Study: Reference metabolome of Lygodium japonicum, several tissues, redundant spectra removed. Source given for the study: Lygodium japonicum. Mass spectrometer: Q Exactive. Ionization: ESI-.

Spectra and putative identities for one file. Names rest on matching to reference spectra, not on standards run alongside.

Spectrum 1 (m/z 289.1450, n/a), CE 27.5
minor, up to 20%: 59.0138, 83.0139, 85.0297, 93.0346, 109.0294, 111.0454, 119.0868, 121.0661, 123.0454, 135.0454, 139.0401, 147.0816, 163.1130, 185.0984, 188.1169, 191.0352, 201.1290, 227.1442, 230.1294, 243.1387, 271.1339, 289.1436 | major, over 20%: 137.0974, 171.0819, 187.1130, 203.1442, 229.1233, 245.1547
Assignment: Ion formula C17H21O4-; adduct and structure open. (p = 0.99).
Peak formulas, by exact mass: m/z 289.1436 C17H21O4- precursor | m/z 271.1339 C17H19O3- | m/z 245.1547 C16H21O2- | m/z 229.1233 C15H17O2- | m/z 227.1442 C16H19O- | m/z 203.1442 C14H19O- | m/z 201.1290 C14H17O- | m/z 191.0352 C10H7O4- | m/z 187.1130 C13H15O- | m/z 185.0984 C13H13O- | m/z 171.0819 C12H11O- | m/z 163.1130 C11H15O- | m/z 147.0816 C10H11O- | m/z 137.0974 C9H13O- | m/z 135.0454 C8H7O2- | m/z 123.0454 C7H7O2- | m/z 121.0661 C8H9O- | m/z 119.0868 C9H11- | m/z 111.0454 C6H7O2- | m/z 93.0346 C6H5O- | m/z 85.0297 C4H5O2- | m/z 83.0139 C4H3O2- | m/z 59.0138 C2H3O2-

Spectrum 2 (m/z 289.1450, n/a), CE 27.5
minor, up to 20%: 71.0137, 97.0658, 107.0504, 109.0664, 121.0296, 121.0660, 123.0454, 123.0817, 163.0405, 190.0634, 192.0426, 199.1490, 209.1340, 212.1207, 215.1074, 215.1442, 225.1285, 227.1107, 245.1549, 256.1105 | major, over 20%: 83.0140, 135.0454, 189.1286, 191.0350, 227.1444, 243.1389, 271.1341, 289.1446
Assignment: Ion formula C17H21O4-; adduct and structure open. (p = 1.00).
Peak formulas, by exact mass: m/z 289.1446 C17H21O4- precursor | m/z 271.1341 C17H19O3- | m/z 256.1105 C16H16O3-• | m/z 245.1549 C16H21O2- | m/z 243.1389 C16H19O2- | m/z 227.1444 C16H19O- | m/z 225.1285 C16H17O- | m/z 215.1442 C15H19O- | m/z 215.1074 C14H15O2- | m/z 212.1207 C15H16O-• | m/z 209.1340 C16H17- | m/z 199.1490 C15H19- | m/z 192.0426 C10H8O4-• | m/z 191.0350 C10H7O4- | m/z 190.0634 C11H10O3-• | m/z 189.1286 C13H17O- | m/z 163.0405 C9H7O3- | m/z 135.0454 C8H7O2- | m/z 123.0817 C8H11O- | m/z 123.0454 C7H7O2- | m/z 121.0660 C8H9O- | m/z 121.0296 C7H5O2- | m/z 109.0664 C7H9O- | m/z 107.0504 C7H7O- | m/z 97.0658 C6H9O- | m/z 83.0140 C4H3O2- | m/z 71.0137 C3H3O2-

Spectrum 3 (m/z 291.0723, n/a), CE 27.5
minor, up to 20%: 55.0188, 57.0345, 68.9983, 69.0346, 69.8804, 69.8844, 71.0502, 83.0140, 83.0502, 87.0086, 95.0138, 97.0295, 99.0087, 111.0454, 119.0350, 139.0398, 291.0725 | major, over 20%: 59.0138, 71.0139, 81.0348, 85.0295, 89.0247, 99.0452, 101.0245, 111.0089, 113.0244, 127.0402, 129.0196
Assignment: C11H15O9-; most likely C11H16O9 as [M-H]-. No structure assigned. (p = 1.00).
Peak formulas, by exact mass: m/z 291.0725 C11H15O9- precursor | m/z 139.0398 C7H7O3- | m/z 129.0196 C5H5O4- | m/z 127.0402 C6H7O3- | m/z 119.0350 C4H7O4- | m/z 113.0244 C5H5O3- | m/z 111.0454 C6H7O2- | m/z 111.0089 C5H3O3- | m/z 101.0245 C4H5O3- | m/z 99.0452 C5H7O2- | m/z 99.0087 C4H3O3- | m/z 97.0295 C5H5O2- | m/z 95.0138 C5H3O2- | m/z 89.0247 C3H5O3- | m/z 87.0086 C3H3O3- | m/z 85.0295 C4H5O2- | m/z 83.0502 C5H7O- | m/z 83.0140 C4H3O2- | m/z 81.0348 C5H5O- | m/z 71.0502 C4H7O- | m/z 71.0139 C3H3O2- | m/z 69.0346 C4H5O- | m/z 68.9983 C3HO2- | m/z 59.0138 C2H3O2- | m/z 57.0345 C3H5O- | m/z 55.0188 C3H3O-

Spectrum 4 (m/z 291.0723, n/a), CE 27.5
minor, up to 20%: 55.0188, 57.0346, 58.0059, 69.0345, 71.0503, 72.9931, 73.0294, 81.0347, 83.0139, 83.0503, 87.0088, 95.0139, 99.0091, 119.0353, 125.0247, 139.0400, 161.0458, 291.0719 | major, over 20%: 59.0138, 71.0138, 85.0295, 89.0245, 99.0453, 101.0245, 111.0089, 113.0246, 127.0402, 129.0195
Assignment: C11H15O9-; most likely C11H16O9 as [M-H]-. No structure assigned. (p = 1.00).
Peak formulas, by exact mass: m/z 291.0719 C11H15O9- precursor | m/z 161.0458 C6H9O5- | m/z 139.0400 C7H7O3- | m/z 129.0195 C5H5O4- | m/z 127.0402 C6H7O3- | m/z 125.0247 C6H5O3- | m/z 119.0353 C4H7O4- | m/z 113.0246 C5H5O3- | m/z 111.0089 C5H3O3- | m/z 101.0245 C4H5O3- | m/z 99.0453 C5H7O2- | m/z 99.0091 C4H3O3- | m/z 95.0139 C5H3O2- | m/z 89.0245 C3H5O3- | m/z 87.0088 C3H3O3- | m/z 85.0295 C4H5O2- | m/z 83.0503 C5H7O- | m/z 83.0139 C4H3O2- | m/z 81.0347 C5H5O- | m/z 73.0294 C3H5O2- | m/z 72.9931 C2HO3- | m/z 71.0503 C4H7O- | m/z 71.0138 C3H3O2- | m/z 69.0345 C4H5O- | m/z 59.0138 C2H3O2- | m/z 57.0346 C3H5O- | m/z 55.0188 C3H3O-

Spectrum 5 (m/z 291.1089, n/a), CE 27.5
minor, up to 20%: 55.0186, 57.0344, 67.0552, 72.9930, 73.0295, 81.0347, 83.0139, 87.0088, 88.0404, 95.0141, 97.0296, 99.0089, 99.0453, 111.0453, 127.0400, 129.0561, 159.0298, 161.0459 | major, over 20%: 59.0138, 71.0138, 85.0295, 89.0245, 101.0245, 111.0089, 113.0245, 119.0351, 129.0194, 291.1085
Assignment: C12H19O8-; most likely C12H20O8 as [M-H]-. No structure assigned. Likely class: Fatty Acyls. (p = 0.97).
Ranked candidates for C12H20O8 [M-H]-: CC(=CCCOC1OC(CO)C(O)C(O)C1O)C(=O)O (0.06) | O=C(O)CC=CCCOC1OC(CO)C(O)C(O)C1O (in silico) (0.04) | other (0.90)
Peak formulas, by exact mass: m/z 291.1085 C12H19O8- precursor | m/z 161.0459 C6H9O5- | m/z 159.0298 C6H7O5- | m/z 129.0561 C6H9O3- | m/z 129.0194 C5H5O4- | m/z 127.0400 C6H7O3- | m/z 119.0351 C4H7O4- | m/z 113.0245 C5H5O3- | m/z 111.0453 C6H7O2- | m/z 111.0089 C5H3O3- | m/z 101.0245 C4H5O3- | m/z 99.0453 C5H7O2- | m/z 99.0089 C4H3O3- | m/z 97.0296 C5H5O2- | m/z 95.0141 C5H3O2- | m/z 89.0245 C3H5O3- | m/z 87.0088 C3H3O3- | m/z 85.0295 C4H5O2- | m/z 83.0139 C4H3O2- | m/z 81.0347 C5H5O- | m/z 73.0295 C3H5O2- | m/z 72.9930 C2HO3- | m/z 71.0138 C3H3O2- | m/z 67.0552 C5H7- | m/z 59.0138 C2H3O2- | m/z 57.0344 C3H5O- | m/z 55.0186 C3H3O-

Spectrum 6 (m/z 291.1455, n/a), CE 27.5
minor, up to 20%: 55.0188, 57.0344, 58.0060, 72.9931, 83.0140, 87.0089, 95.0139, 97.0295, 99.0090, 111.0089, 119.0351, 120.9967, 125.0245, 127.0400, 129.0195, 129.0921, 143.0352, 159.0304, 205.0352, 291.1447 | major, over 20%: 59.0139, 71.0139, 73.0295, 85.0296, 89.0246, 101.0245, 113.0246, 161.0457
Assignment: C13H23O7-; most likely C13H24O7 as [M-H]-. No structure assigned. (p = 0.99).
Peak formulas, by exact mass: m/z 291.1447 C13H23O7- precursor | m/z 161.0457 C6H9O5- | m/z 159.0304 C6H7O5- | m/z 143.0352 C6H7O4- | m/z 129.0195 C5H5O4- | m/z 119.0351 C4H7O4- | m/z 113.0246 C5H5O3- | m/z 111.0089 C5H3O3- | m/z 101.0245 C4H5O3- | m/z 99.0090 C4H3O3- | m/z 95.0139 C5H3O2- | m/z 89.0246 C3H5O3- | m/z 87.0089 C3H3O3- | m/z 85.0296 C4H5O2- | m/z 83.0140 C4H3O2- | m/z 73.0295 C3H5O2- | m/z 72.9931 C2HO3- | m/z 71.0139 C3H3O2- | m/z 59.0139 C2H3O2- | m/z 57.0344 C3H5O- | m/z 55.0188 C3H3O-

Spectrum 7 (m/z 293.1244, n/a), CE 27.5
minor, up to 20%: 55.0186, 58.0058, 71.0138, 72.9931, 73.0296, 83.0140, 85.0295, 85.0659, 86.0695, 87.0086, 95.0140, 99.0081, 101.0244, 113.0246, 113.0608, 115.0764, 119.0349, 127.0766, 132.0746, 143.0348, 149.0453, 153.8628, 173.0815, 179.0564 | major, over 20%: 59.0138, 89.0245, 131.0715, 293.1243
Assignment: C12H21O8-; most likely C12H22O8 as [M-H]-. No structure assigned. (p = 0.99).
Peak formulas, by exact mass: m/z 293.1243 C12H21O8- precursor | m/z 131.0715 C6H11O3- | m/z 119.0349 C4H7O4- | m/z 113.0608 C6H9O2- | m/z 113.0246 C5H5O3- | m/z 101.0244 C4H5O3- | m/z 89.0245 C3H5O3- | m/z 85.0659 C5H9O- | m/z 85.0295 C4H5O2- | m/z 71.0138 C3H3O2- | m/z 59.0138 C2H3O2-

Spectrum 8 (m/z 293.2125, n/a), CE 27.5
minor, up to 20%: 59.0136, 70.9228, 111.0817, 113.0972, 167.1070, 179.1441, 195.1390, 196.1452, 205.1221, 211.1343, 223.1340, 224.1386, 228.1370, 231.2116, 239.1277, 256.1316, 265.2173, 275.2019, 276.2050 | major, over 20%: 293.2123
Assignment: [M-H]- of FA 18:3;O, C18H30O3; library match, given at the level the spectrum supports. The places of the oxygens and of any double bond are not determined.
Peak formulas, by exact mass: m/z 293.2123 C18H29O3- precursor | m/z 275.2019 C18H27O2- | m/z 223.1340 C13H19O3- | m/z 195.1390 C12H19O2- | m/z 179.1441 C12H19O- | m/z 59.0136 C2H3O2-

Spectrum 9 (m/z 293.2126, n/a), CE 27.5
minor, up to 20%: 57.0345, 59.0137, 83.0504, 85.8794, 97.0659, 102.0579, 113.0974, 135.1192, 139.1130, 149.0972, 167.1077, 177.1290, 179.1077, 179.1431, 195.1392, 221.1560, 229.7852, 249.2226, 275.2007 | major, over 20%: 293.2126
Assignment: Level 3: C18H30O3 | [M-H]- | FA 18:3;O or isomer.
Peak formulas, by exact mass: m/z 293.2126 C18H29O3- precursor | m/z 249.2226 C17H29O- | m/z 221.1560 C14H21O2- | m/z 195.1392 C12H19O2- | m/z 179.1077 C11H15O2- | m/z 177.1290 C12H17O- | m/z 167.1077 C10H15O2- | m/z 139.1130 C9H15O- | m/z 135.1192 C10H15- | m/z 113.0974 C7H13O- | m/z 59.0137 C2H3O2- | m/z 57.0345 C3H5O-

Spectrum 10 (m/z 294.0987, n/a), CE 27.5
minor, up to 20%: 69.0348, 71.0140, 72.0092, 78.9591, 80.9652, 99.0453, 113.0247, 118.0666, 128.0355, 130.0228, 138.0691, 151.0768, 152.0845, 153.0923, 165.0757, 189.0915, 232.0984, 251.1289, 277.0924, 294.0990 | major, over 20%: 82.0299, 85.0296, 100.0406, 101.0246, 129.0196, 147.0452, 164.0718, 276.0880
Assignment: Ion formula C14H16NO6-; adduct and structure open. (p = 1.00).
Peak formulas, by exact mass: m/z 294.0990 C14H16NO6- precursor | m/z 276.0880 C14H14NO5- | m/z 164.0718 C9H10NO2- | m/z 153.0923 C9H13O2- | m/z 147.0452 C9H7O2- | m/z 129.0196 C5H5O4- | m/z 118.0666 C8H8N- | m/z 101.0246 C4H5O3- | m/z 100.0406 C4H6NO2- | m/z 99.0453 C5H7O2- | m/z 85.0296 C4H5O2- | m/z 82.0299 C4H4NO- | m/z 72.0092 C2H2NO2- | m/z 69.0348 C4H5O-

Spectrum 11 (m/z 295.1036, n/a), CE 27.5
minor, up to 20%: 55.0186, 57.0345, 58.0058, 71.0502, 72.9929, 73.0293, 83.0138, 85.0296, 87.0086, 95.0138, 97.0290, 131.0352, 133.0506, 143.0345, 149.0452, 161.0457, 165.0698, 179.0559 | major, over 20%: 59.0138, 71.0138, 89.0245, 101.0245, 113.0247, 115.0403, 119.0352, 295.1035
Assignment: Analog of Trehalose (OCC1OC(OC2OC(CO)C(O)C(O)C2O)C(O)C(O)C1O); mass difference -46.0055, -CH2O2. So [M-H]- of C11H20O9.
Peak formulas, by exact mass: m/z 295.1035 C11H19O9- precursor | m/z 179.0559 C6H11O6- | m/z 161.0457 C6H9O5- | m/z 149.0452 C5H9O5- | m/z 143.0345 C6H7O4- | m/z 133.0506 C5H9O4- | m/z 131.0352 C5H7O4- | m/z 119.0352 C4H7O4- | m/z 115.0403 C5H7O3- | m/z 113.0247 C5H5O3- | m/z 101.0245 C4H5O3- | m/z 97.0290 C5H5O2- | m/z 95.0138 C5H3O2- | m/z 89.0245 C3H5O3- | m/z 87.0086 C3H3O3- | m/z 85.0296 C4H5O2- | m/z 83.0138 C4H3O2- | m/z 73.0293 C3H5O2- | m/z 72.9929 C2HO3- | m/z 71.0138 C3H3O2- | m/z 59.0138 C2H3O2- | m/z 57.0345 C3H5O- | m/z 55.0186 C3H3O-

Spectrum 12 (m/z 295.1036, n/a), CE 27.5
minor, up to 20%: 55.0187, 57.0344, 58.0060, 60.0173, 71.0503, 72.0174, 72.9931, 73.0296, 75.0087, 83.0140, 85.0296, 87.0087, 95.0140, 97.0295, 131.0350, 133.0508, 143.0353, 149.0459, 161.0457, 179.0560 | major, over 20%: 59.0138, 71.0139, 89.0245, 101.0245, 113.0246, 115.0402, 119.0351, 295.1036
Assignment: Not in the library, but it fragments like Trehalose (OCC1OC(OC2OC(CO)C(O)C(O)C2O)C(O)C(O)C1O) offset by -46.0055 = -CH2O2. Formula C11H20O9, [M-H]-.
Peak formulas, by exact mass: m/z 295.1036 C11H19O9- precursor | m/z 179.0560 C6H11O6- | m/z 161.0457 C6H9O5- | m/z 149.0459 C5H9O5- | m/z 143.0353 C6H7O4- | m/z 133.0508 C5H9O4- | m/z 131.0350 C5H7O4- | m/z 119.0351 C4H7O4- | m/z 115.0402 C5H7O3- | m/z 113.0246 C5H5O3- | m/z 101.0245 C4H5O3- | m/z 97.0295 C5H5O2- | m/z 95.0140 C5H3O2- | m/z 89.0245 C3H5O3- | m/z 87.0087 C3H3O3- | m/z 85.0296 C4H5O2- | m/z 83.0140 C4H3O2- | m/z 73.0296 C3H5O2- | m/z 72.9931 C2HO3- | m/z 71.0139 C3H3O2- | m/z 59.0138 C2H3O2- | m/z 57.0344 C3H5O- | m/z 55.0187 C3H3O-

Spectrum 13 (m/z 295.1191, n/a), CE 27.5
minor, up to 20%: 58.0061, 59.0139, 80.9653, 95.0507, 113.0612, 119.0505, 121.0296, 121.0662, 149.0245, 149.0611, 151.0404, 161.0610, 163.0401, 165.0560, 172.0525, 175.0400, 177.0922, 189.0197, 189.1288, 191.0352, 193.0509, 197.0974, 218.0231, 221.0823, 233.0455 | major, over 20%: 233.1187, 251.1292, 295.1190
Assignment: Ion formula C15H19O6-; adduct and structure open. (p = 1.00).
Peak formulas, by exact mass: m/z 295.1190 C15H19O6- precursor | m/z 251.1292 C14H19O4- | m/z 233.1187 C14H17O3- | m/z 233.0455 C12H9O5- | m/z 221.0823 C12H13O4- | m/z 197.0974 C14H13O- | m/z 193.0509 C10H9O4- | m/z 191.0352 C10H7O4- | m/z 189.1288 C13H17O- | m/z 177.0922 C11H13O2- | m/z 175.0400 C10H7O3- | m/z 165.0560 C9H9O3- | m/z 163.0401 C9H7O3- | m/z 161.0610 C10H9O2- | m/z 151.0404 C8H7O3- | m/z 149.0611 C9H9O2- | m/z 149.0245 C8H5O3- | m/z 121.0662 C8H9O- | m/z 121.0296 C7H5O2- | m/z 119.0505 C8H7O- | m/z 113.0612 C6H9O2- | m/z 95.0507 C6H7O- | m/z 59.0139 C2H3O2-

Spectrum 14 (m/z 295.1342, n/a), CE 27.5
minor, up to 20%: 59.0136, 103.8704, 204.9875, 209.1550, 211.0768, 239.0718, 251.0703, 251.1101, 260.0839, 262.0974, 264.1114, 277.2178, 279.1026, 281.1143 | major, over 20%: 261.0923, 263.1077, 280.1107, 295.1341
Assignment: C19H19O3-; most likely C19H20O3 as [M-H]-. No structure assigned. Likely class: Benzene and substituted derivatives. (p = 1.00).
Ranked candidates for C19H20O3 [M-H]-: C=CCc1ccc(O)c(-c2cc(CC=C)cc(OC)c2O)c1 (0.11) | other (0.89)
Peak formulas, by exact mass: m/z 295.1341 C19H19O3- precursor | m/z 280.1107 C18H16O3-• | m/z 279.1026 C18H15O3- | m/z 263.1077 C18H15O2- | m/z 261.0923 C18H13O2- | m/z 239.0718 C15H11O3- | m/z 211.0768 C14H11O2-

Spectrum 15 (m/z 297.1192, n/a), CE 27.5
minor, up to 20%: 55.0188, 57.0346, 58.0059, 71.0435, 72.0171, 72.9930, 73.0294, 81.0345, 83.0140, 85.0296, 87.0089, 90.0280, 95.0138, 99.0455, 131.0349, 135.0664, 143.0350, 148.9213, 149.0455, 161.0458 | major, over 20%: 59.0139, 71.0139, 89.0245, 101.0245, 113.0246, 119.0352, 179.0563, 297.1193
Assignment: Ion formula C11H21O9-; adduct and structure open. (p = 1.00).
Peak formulas, by exact mass: m/z 297.1193 C11H21O9- precursor | m/z 179.0563 C6H11O6- | m/z 161.0458 C6H9O5- | m/z 143.0350 C6H7O4- | m/z 135.0664 C5H11O4- | m/z 119.0352 C4H7O4- | m/z 113.0246 C5H5O3- | m/z 101.0245 C4H5O3- | m/z 89.0245 C3H5O3- | m/z 85.0296 C4H5O2- | m/z 73.0294 C3H5O2- | m/z 72.9930 C2HO3- | m/z 71.0139 C3H3O2- | m/z 59.0139 C2H3O2-

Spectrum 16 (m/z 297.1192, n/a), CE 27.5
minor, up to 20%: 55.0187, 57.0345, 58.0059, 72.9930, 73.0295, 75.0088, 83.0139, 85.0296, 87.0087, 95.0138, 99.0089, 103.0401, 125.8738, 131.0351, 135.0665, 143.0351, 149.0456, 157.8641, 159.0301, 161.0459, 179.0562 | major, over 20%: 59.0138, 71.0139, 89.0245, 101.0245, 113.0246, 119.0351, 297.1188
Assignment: Ion formula C11H21O9-; adduct and structure open. (p = 1.00).
Peak formulas, by exact mass: m/z 297.1188 C11H21O9- precursor | m/z 179.0562 C6H11O6- | m/z 161.0459 C6H9O5- | m/z 143.0351 C6H7O4- | m/z 135.0665 C5H11O4- | m/z 119.0351 C4H7O4- | m/z 113.0246 C5H5O3- | m/z 101.0245 C4H5O3- | m/z 95.0138 C5H3O2- | m/z 89.0245 C3H5O3- | m/z 85.0296 C4H5O2- | m/z 83.0139 C4H3O2- | m/z 73.0295 C3H5O2- | m/z 72.9930 C2HO3- | m/z 71.0139 C3H3O2- | m/z 59.0138 C2H3O2-

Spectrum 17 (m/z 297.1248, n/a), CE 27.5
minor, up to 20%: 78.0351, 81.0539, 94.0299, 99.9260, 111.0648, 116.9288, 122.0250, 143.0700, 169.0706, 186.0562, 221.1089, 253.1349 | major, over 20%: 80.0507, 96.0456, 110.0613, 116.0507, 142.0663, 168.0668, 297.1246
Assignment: Tentative composition C17H17N2O3-. (p = 0.64).
Ranked candidates for C17H18N2O3 [M-H]-: CC=CC=CC(=O)NC(Cc1c[nH]c2ccccc12)C(=O)O (0.17) | other (0.83)
Peak formulas, by exact mass: m/z 297.1246 C17H17N2O3- precursor | m/z 253.1349 C16H17N2O- | m/z 221.1089 C15H13N2- | m/z 168.0668 C8H10NO3- | m/z 142.0663 C10H8N- | m/z 116.0507 C8H6N- | m/z 110.0613 C6H8NO- | m/z 96.0456 C5H6NO- | m/z 80.0507 C5H6N-

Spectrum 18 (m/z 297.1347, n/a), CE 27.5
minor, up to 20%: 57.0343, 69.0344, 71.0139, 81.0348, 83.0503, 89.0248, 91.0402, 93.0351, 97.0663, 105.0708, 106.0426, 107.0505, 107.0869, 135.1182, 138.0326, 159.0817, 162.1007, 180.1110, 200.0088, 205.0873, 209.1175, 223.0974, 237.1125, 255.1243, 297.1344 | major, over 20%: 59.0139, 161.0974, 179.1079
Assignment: C15H21O6-; most likely C15H22O6 as [M-H]-. No structure assigned. (p = 0.99).
Peak formulas, by exact mass: m/z 297.1344 C15H21O6- precursor | m/z 205.0873 C12H13O3- | m/z 179.1079 C11H15O2- | m/z 161.0974 C11H13O- | m/z 159.0817 C11H11O- | m/z 135.1182 C10H15- | m/z 91.0402 C3H7O3- | m/z 89.0248 C3H5O3- | m/z 83.0503 C5H7O- | m/z 81.0348 C5H5O- | m/z 59.0139 C2H3O2-

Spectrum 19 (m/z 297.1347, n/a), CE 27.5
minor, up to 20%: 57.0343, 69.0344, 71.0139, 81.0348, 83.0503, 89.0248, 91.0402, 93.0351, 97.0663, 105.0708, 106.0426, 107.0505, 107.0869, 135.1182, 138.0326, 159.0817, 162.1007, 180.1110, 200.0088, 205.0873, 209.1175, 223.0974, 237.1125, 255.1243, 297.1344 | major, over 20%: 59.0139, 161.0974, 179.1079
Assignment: C15H21O6-; most likely C15H22O6 as [M-H]-. No structure assigned. (p = 0.99).
Peak formulas, by exact mass: m/z 297.1344 C15H21O6- precursor | m/z 205.0873 C12H13O3- | m/z 179.1079 C11H15O2- | m/z 161.0974 C11H13O- | m/z 159.0817 C11H11O- | m/z 135.1182 C10H15- | m/z 91.0402 C3H7O3- | m/z 89.0248 C3H5O3- | m/z 83.0503 C5H7O- | m/z 81.0348 C5H5O- | m/z 59.0139 C2H3O2-

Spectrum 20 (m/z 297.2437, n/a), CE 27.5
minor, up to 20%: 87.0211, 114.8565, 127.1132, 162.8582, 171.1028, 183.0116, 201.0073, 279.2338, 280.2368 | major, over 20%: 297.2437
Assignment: Ion formula C18H33O3-; adduct and structure open. Likely class: Fatty Acyls. (p = 1.00).
Peak formulas, by exact mass: m/z 297.2437 C18H33O3- precursor | m/z 279.2338 C18H31O2- | m/z 171.1028 C9H15O3- | m/z 127.1132 C8H15O-

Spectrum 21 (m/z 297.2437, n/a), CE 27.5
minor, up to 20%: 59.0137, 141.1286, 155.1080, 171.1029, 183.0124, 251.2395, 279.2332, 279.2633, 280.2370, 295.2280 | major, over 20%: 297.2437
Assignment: Ion formula C18H33O3-; adduct and structure open. (p = 1.00).
Peak formulas, by exact mass: m/z 297.2437 C18H33O3- precursor | m/z 279.2332 C18H31O2- | m/z 251.2395 C17H31O- | m/z 171.1029 C9H15O3- | m/z 155.1080 C9H15O2- | m/z 141.1286 C9H17O- | m/z 59.0137 C2H3O2-

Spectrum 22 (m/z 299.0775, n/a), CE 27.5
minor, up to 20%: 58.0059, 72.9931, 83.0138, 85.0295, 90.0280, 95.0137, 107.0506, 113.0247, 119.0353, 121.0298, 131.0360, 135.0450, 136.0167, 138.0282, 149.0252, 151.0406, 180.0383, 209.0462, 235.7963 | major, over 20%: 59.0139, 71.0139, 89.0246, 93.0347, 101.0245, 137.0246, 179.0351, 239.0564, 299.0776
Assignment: Ion formula C13H15O8-; adduct and structure open. (p = 1.00).
Peak formulas, by exact mass: m/z 299.0776 C13H15O8- precursor | m/z 239.0564 C11H11O6- | m/z 209.0462 C10H9O5- | m/z 179.0351 C9H7O4- | m/z 151.0406 C8H7O3- | m/z 137.0246 C7H5O3- | m/z 119.0353 C4H7O4- | m/z 113.0247 C5H5O3- | m/z 101.0245 C4H5O3- | m/z 95.0137 C5H3O2- | m/z 93.0347 C6H5O- | m/z 89.0246 C3H5O3- | m/z 85.0295 C4H5O2- | m/z 71.0139 C3H3O2- | m/z 59.0139 C2H3O2-
